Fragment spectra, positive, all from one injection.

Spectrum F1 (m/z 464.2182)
- 97.0650; 90 [C6H9O+]
- 108.0810; 78 [C7H10N+]
- 123.0805; 91
- 146.0602; 335 [C9H8NO+]
- 148.0758; 77 [C9H10NO+]
- 150.0916; 999 [C9H12NO+]
- 239.1184; 95 [C15H15N2O+]
- 255.1503; 78 [C16H19N2O+]
- 257.1288; 130 [C15H17N2O2+]
- 267.1130; 139 [C16H15N2O2+]
- 283.1445; 542 [C17H19N2O2+]
- 299.1393; 149 [C17H19N2O3+]
- 327.1343; 588 [C18H19N2O4+]
- 464.2115; 78
What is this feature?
The ion is C26H30N3O5+. Likely class: Tetrapyrroles and derivatives. It comes off at 433 s.

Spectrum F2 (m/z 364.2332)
- 79.0546; 101 [C6H7+]
- 93.0700; 153 [C7H9+]
- 95.0856; 237 [C7H11+]
- 97.0650; 999 [C6H9O+]
- 99.0442; 659 [C5H7O2+]
- 99.0806; 94 [C6H11O+]
- 101.0599; 231 [C5H9O2+]
- 109.1013; 139 [C8H13+]
- 111.0806; 299 [C7H11O+]
- 113.0599; 724 [C6H9O2+]
- 115.0755; 176 [C6H11O2+]
- 123.0805; 312
- 171.1018; 189 [C9H15O3+]
- 295.1907; 188
Identity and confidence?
Likely formula C17H30O7 ([M+NH4]+, ion C17H34NO7+). It comes off at 435 s.

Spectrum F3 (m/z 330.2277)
- 95.0857; 595 [C7H11+]
- 96.0890; 275
- 97.0649; 988 [C6H9O+]
- 98.0682; 364
- 109.1013; 282 [C8H13+]
- 115.0755; 999 [C6H11O2+]
- 116.0789; 472
- 123.0805; 849
- 124.0838; 412
- 155.1068; 545 [C9H15O2+]
- 156.1102; 429
- 235.1692; 312 [C15H23O2+ (loss of C2H9NO3)]
- 249.1489; 293 [C15H21O3+ (loss of C2H11NO2)]
- 267.1595; 864 [C15H23O4+ (loss of C2H9NO)]
What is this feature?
Likely formula C17H28O5 ([M+NH4]+, ion C17H32NO5+). It comes off at 435 s.

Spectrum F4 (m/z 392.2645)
- 95.0856; 87 [C7H11+]
- 97.0649; 192 [C6H9O+]
- 99.0442; 125 [C5H7O2+]
- 99.0805; 49 [C6H11O+]
- 101.0599; 66 [C5H9O2+]
- 111.0805; 56 [C7H11O+]
- 113.0598; 104 [C6H9O2+]
- 115.0754; 80 [C6H11O2+]
- 123.0805; 83
- 149.0235; 999 [C8H5O3+]
- 150.0269; 500
- 167.0338; 71 [C8H7O4+]
- 360.2372; 49
- 392.2587; 167
What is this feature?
The ion is C19H38NO7+. Another ion of the same compound would help confirm this. It comes off at 436 s.

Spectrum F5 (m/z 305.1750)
- 107.0856; 169 [C8H11+]
- 109.0650; 236 [C7H9O+]
- 123.0807; 129
- 151.0756; 412 [C9H11O2+]
- 201.1275; 123 [C14H17O+]
- 205.1227; 146 [C13H17O2+]
- 207.1380; 122 [C13H19O2+ (loss of C5H6O2)]
- 227.1434; 120 [C16H19O+ (loss of C2H6O3)]
- 231.1015; 122 [C14H15O3+ (loss of C4H10O)]
- 245.1284; 245
- 245.1539; 146 [C16H21O2+ (loss of C2H4O2)]
- 263.1642; 136 [C16H23O3+ (loss of C2H2O)]
- 287.1649; 201 [C18H23O3+ (loss of H2O)]
- 305.1747; 999 [C18H25O4+ precursor]
Best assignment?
The ion is C18H25O4+. It comes off at 438 s.

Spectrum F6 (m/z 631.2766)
- 108.0808; 197 [C7H10N+]
- 122.0601; 51 [C7H8NO+]
- 134.0601; 94 [C8H8NO+]
- 136.0758; 77 [C8H10NO+]
- 146.0601; 740 [C9H8NO+]
- 150.0915; 231 [C9H12NO+]
- 164.0707; 389 [C9H10NO2+]
- 182.0813; 358 [C9H12NO3+]
- 255.1494; 205 [C16H19N2O+]
- 283.1443; 999 [C17H19N2O2+]
- 285.1242; 37
- 303.1340; 37
- 309.1234; 40
- 438.2027; 127 [C24H28N3O5+]
Which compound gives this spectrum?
Likely formula C34H38N4O8 ([M+H]+, ion C34H39N4O8+). Likely class: Tetrapyrroles and derivatives. It comes off at 438 s.
Candidates for C34H38N4O8 [M+H]+, with the chance of each: Brassica napus non-fluorescent chlorophyll catabolite 3, C=CC1=C(C)C(Cc2[nH]c(C3c4[nH]c(Cc5[nH]c(C=O)c(C)c5CCO)c(C)c4C(=O)C3C(=O)O)c(CCC(=O)O)c2C)NC1=O (0.13) | CCc1c(Cc2[nH]c3c(c2C)C(=O)C(C(=O)O)C3c2[nH]c(CC3NC(=O)C(C4CO4)=C3C)c(C)c2CCC(=O)O)[nH]c(C=O)c1C (in silico) (0.11) | something else (0.76)

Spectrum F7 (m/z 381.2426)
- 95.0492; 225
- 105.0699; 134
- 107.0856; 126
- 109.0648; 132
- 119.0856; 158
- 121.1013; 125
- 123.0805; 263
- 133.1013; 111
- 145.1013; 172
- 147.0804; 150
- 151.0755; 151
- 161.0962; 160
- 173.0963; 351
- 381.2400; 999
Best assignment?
Unknown. It comes off at 439 s.

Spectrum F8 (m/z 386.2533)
- 95.0856; 277 [C7H11+]
- 97.0649; 436 [C6H9O+]
- 101.0598; 340 [C5H9O2+]
- 107.0857; 238 [C8H11+]
- 109.0651; 214 [C7H9O+]
- 109.1014; 286 [C8H13+]
- 111.0806; 288 [C7H11O+]
- 113.0598; 221 [C6H9O2+]
- 115.0756; 198 [C6H11O2+]
- 121.1014; 345
- 123.0805; 819
- 137.0963; 503
- 139.0755; 999 [C8H11O2+]
- 179.1068; 460 [C11H15O2+]
Annotation?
Likely formula C20H32O6 ([M+NH4]+, ion C20H36NO6+). It comes off at 440 s.

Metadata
Organism: Pseudo-nitzschia cuspidata
Acquired on: Q Exactive
Study design: Cultures of the diatom Pseudo-nitzschia cuspidata treated with jasmonic acid were analysed by LC-MS on a Q Exactive, alongside domoic acid and related standards, blanks and QC runs.
Treatment: jasmonic acid
Method: Q Exactive
Dataset: 220420 PcuspJA EnvMetabOrbi
Accession: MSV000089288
